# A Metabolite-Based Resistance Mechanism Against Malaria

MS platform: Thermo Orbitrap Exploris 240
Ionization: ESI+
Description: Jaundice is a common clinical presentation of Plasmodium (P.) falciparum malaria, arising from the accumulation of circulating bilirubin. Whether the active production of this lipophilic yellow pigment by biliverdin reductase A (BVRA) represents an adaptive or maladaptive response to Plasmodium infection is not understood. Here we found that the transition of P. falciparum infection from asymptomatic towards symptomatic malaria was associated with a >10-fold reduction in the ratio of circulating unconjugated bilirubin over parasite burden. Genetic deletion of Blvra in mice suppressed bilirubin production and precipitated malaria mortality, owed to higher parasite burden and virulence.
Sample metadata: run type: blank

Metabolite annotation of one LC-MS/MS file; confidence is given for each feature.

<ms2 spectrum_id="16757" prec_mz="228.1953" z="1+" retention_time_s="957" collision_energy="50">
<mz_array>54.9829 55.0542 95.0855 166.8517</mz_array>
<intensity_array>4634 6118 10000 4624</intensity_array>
<label>"" "C4H7+ loss of C9H19NO2" "C7H11+ loss of C6H15NO2" ""</label>
</ms2>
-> Composition C13H26NO2+; not identified further. (p = 0.98)

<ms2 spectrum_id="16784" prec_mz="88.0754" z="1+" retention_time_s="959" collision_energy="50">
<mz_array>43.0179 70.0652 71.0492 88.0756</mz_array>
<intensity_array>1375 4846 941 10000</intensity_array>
<label>"C2H3O+ loss of C2H7N" "C4H8N+ loss of H2O" "C4H7O+ loss of NH3" "C4H10NO+ (precursor)"</label>
</ms2>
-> C4H10NO+; most likely C4H9NO as [M+H]+. No structure assigned. (p = 0.95).
Chance of each structure for C4H9NO [M+H]+: 3-aminobutan-2-one, CC(=O)C(C)N: 0.23 | 4-iminobutan-2-ol, CC(O)CC=N: 0.03 | other: 0.74

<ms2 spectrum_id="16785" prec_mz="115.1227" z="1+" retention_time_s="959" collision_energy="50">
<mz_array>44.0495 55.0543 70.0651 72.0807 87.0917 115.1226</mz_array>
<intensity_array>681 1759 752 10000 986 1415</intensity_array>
<label>"C2H6N+ loss of C4H9N" "C4H7+ loss of C2H8N2" "C4H8N+ loss of C2H7N" "C4H10N+ loss of C2H5N" "C4H11N2+ loss of C2H4" "C6H15N2+ (precursor)"</label>
</ms2>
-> C6H15N2+; most likely C6H14N2 as [M+H]+. No structure assigned. (p = 0.74).
Chance of each structure for C6H14N2 [M+H]+: 2,4,5-trimethylimidazolidine, CC1NC(C)C(C)N1: 0.05 | 2-methyl-1,3-diazepane, CC1NCCCCN1: 0.04 | N'-ethenylbutane-1,4-diamine, C=CNCCCCN: 0.04 | 2-(aziridin-1-yl)-2-methylpropan-1-amine, CC(C)(CN)N1CC1: 0.03 | other: 0.84

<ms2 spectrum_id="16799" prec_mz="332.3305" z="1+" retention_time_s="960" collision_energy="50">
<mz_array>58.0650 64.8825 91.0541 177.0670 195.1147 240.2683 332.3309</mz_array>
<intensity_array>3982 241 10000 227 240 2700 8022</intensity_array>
<label>"C3H8N+" "" "C7H7+" "" "" "C16H34N+ loss of C7H8" "C23H42N+ (precursor)"</label>
</ms2>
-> Composition C23H42N+; not identified further. (p = 1.00)

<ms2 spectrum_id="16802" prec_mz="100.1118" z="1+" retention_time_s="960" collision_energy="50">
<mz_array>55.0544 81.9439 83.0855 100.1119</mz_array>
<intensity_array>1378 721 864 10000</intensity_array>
<label>"C4H7+ loss of C2H7N" "" "C6H11+ loss of NH3" "C6H14N+ (precursor)"</label>
</ms2>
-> Composition C6H14N+; not identified further. (p = 1.00)

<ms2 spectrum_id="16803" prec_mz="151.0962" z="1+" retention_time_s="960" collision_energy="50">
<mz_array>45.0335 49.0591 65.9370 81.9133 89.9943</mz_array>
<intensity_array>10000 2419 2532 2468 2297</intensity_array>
<label>"C2H5O+ loss of C4H10O3" "" "" "" ""</label>
</ms2>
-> Composition C6H15O4+; not identified further. (p = 1.00).
Chance of each structure for C6H14O4 [M+H]+: Triethylene glycol, OCCOCCOCCO: 0.25 | 2,4-dimethoxybutane-1,3-diol, COCC(O)C(CO)OC: 0.04 | other: 0.71

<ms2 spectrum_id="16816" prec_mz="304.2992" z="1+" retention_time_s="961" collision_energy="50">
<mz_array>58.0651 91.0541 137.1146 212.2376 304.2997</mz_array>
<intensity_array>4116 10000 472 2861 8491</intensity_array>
<label>"C3H8N+" "C7H7+" "" "C14H30N+ loss of C7H8" "C21H38N+ (precursor)"</label>
</ms2>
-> Benzododecinium, CCCCCCCCCCCC[N+](C)(C)Cc1ccccc1 or a close isomer (C21H38N, [M]+). (p = 0.97).
Chance of each structure for C21H38N [M]+: Benzododecinium, CCCCCCCCCCCC[N+](C)(C)Cc1ccccc1: 0.97 | other: 0.03

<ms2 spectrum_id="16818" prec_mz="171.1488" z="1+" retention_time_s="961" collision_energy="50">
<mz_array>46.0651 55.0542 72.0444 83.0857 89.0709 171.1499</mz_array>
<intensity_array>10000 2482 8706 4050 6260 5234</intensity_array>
<label>"C2H8N+ loss of C7H11NO" "C4H7+ loss of C5H12N2O" "C3H6NO+ loss of C6H13N" "C6H11+ loss of C3H8N2O" "C3H9N2O+ loss of C6H10" "C9H19N2O+ (precursor)"</label>
</ms2>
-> Best structure, with high confidence: 3-Cyclohexyl-1,1-dimethylurea, CN(C)C(=O)NC1CCCCC1 (C9H18N2O, [M+H]+). (p = 0.92).
Chance of each structure for C9H18N2O [M+H]+: 3-Cyclohexyl-1,1-dimethylurea, CN(C)C(=O)NC1CCCCC1: 0.92 | other: 0.08

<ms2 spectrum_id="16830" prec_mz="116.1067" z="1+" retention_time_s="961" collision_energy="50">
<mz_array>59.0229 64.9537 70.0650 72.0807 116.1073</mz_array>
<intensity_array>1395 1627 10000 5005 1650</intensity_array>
<label>"" "" "C4H8N+ loss of C2H6O" "C4H10N+ loss of C2H4O" "C6H14NO+ (precursor)"</label>
</ms2>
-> Composition C6H14NO+; not identified further. (p = 1.00)

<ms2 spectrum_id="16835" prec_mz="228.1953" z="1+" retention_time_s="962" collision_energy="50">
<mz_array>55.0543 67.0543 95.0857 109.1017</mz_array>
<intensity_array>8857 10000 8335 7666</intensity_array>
<label>"C4H7+ loss of C9H19NO2" "C5H7+ loss of C8H19NO2" "C7H11+ loss of C6H15NO2" "C8H13+ loss of C5H13NO2"</label>
</ms2>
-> Composition C13H26NO2+; not identified further. (p = 0.99)

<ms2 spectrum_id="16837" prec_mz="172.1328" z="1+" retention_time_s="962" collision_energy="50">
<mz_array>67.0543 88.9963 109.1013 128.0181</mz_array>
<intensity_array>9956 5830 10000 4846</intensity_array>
<label>"C5H7+ loss of C4H11NO2" "" "C8H13+ loss of CH5NO2" ""</label>
</ms2>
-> Composition C9H18NO2+; not identified further. (p = 0.99)

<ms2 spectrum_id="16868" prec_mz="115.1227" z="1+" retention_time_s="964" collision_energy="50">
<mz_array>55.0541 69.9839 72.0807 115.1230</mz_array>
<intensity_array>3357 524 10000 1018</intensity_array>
<label>"C4H7+ loss of C2H8N2" "" "C4H10N+ loss of C2H5N" "C6H15N2+ (precursor)"</label>
</ms2>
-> Composition C6H15N2+; not identified further. (p = 0.99)

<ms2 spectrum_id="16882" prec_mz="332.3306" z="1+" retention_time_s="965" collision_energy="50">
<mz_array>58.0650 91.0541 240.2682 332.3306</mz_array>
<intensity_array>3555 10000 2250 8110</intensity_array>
<label>"C3H8N+" "C7H7+" "C16H34N+ loss of C7H8" "C23H42N+ (precursor)"</label>
</ms2>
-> Benzyl-dimethyl-tetradecylammonium, CCCCCCCCCCCCCC[N+](C)(C)Cc1ccccc1 or a close isomer (C23H42N, [M]+). (p = 0.97).
Chance of each structure for C23H42N [M]+: Benzyl-dimethyl-tetradecylammonium, CCCCCCCCCCCCCC[N+](C)(C)Cc1ccccc1: 0.97 | other: 0.03

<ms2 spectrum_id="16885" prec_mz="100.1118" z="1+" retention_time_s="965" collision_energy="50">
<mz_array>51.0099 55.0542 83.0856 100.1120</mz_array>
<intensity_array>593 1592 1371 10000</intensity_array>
<label>"" "C4H7+ loss of C2H7N" "C6H11+ loss of NH3" "C6H14N+ (precursor)"</label>
</ms2>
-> Composition C6H14N+; not identified further. (p = 1.00)

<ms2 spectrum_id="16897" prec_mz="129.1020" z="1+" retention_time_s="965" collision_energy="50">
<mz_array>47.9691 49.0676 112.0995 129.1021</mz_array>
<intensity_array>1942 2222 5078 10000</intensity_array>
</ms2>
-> Composition C6H13N2O+; not identified further. (p = 0.93)

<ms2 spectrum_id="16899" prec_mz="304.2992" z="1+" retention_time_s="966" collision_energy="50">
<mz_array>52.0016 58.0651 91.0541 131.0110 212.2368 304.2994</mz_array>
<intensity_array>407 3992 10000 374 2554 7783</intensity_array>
<label>"" "C3H8N+" "C7H7+" "" "C14H30N+ loss of C7H8" "C21H38N+ (precursor)"</label>
</ms2>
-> Composition C21H38N+; not identified further. (p = 1.00)

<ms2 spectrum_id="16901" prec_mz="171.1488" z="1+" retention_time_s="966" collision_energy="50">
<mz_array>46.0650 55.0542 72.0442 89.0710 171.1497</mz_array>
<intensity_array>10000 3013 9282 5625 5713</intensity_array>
<label>"C2H8N+ loss of C7H11NO" "C4H7+ loss of C5H12N2O" "C3H6NO+ loss of C6H13N" "C3H9N2O+ loss of C6H10" "C9H19N2O+ (precursor)"</label>
</ms2>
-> C9H19N2O+; most likely C9H18N2O as [M+H]+. No structure assigned. (p = 0.99).
Chance of each structure for C9H18N2O [M+H]+: 3-Cyclohexyl-1,1-dimethylurea, CN(C)C(=O)NC1CCCCC1: 0.31 | other: 0.69

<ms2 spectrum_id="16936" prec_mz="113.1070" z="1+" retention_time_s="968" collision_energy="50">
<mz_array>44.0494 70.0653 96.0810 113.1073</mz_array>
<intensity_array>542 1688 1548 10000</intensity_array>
<label>"C2H6N+ loss of C4H7N" "C4H8N+ loss of C2H5N" "C6H10N+ loss of NH3" "C6H13N2+ (precursor)"</label>
</ms2>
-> Composition C6H13N2+; not identified further. (p = 1.00).
Chance of each structure for C6H12N2 [M+H]+: 2,4,5-trimethyl-2,3-dihydro-1H-imidazole, CC1=C(C)NC(C)N1: 0.06 | 5,6-dimethyl-1,2,3,6-tetrahydropyrazine, CC1=NCCNC1C: 0.06 | 1,2,3,6,7,8-hexahydro-1,4-diazocine, C1=NCCNCCC1: 0.06 | 1-[(2R)-pyrrolidin-2-yl]ethanimine, CC(=N)C1CCCN1: 0.03 | other: 0.79

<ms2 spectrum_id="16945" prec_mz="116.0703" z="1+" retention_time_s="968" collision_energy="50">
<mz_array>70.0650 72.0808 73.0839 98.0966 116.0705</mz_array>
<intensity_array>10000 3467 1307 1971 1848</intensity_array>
<label>"C4H8N+ pyrrolinium (proline/pyrrolidine immonium)" "C4H10N+ loss of CO2" "" "" "C5H10NO2+ (precursor)"</label>
</ms2>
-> Best structure, with high confidence: Proline, O=C(O)C1CCCN1 (C5H9NO2, [M+H]+). (p = 0.94).
Chance of each structure for C5H9NO2 [M+H]+: Proline, O=C(O)C1CCCN1: 0.94 | other: 0.06

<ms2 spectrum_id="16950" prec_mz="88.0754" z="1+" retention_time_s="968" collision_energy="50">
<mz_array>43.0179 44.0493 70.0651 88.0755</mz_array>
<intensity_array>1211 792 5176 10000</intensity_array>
<label>"C2H3O+ loss of C2H7N" "C2H6N+ loss of C2H4O" "C4H8N+ loss of H2O" "C4H10NO+ (precursor)"</label>
</ms2>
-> C4H10NO+; most likely C4H9NO as [M+H]+. No structure assigned. (p = 0.92).
Chance of each structure for C4H9NO [M+H]+: Dimethylacetamide, CC(=O)N(C)C: 0.18 | 3-aminobutan-2-one, CC(=O)C(C)N: 0.05 | other: 0.77
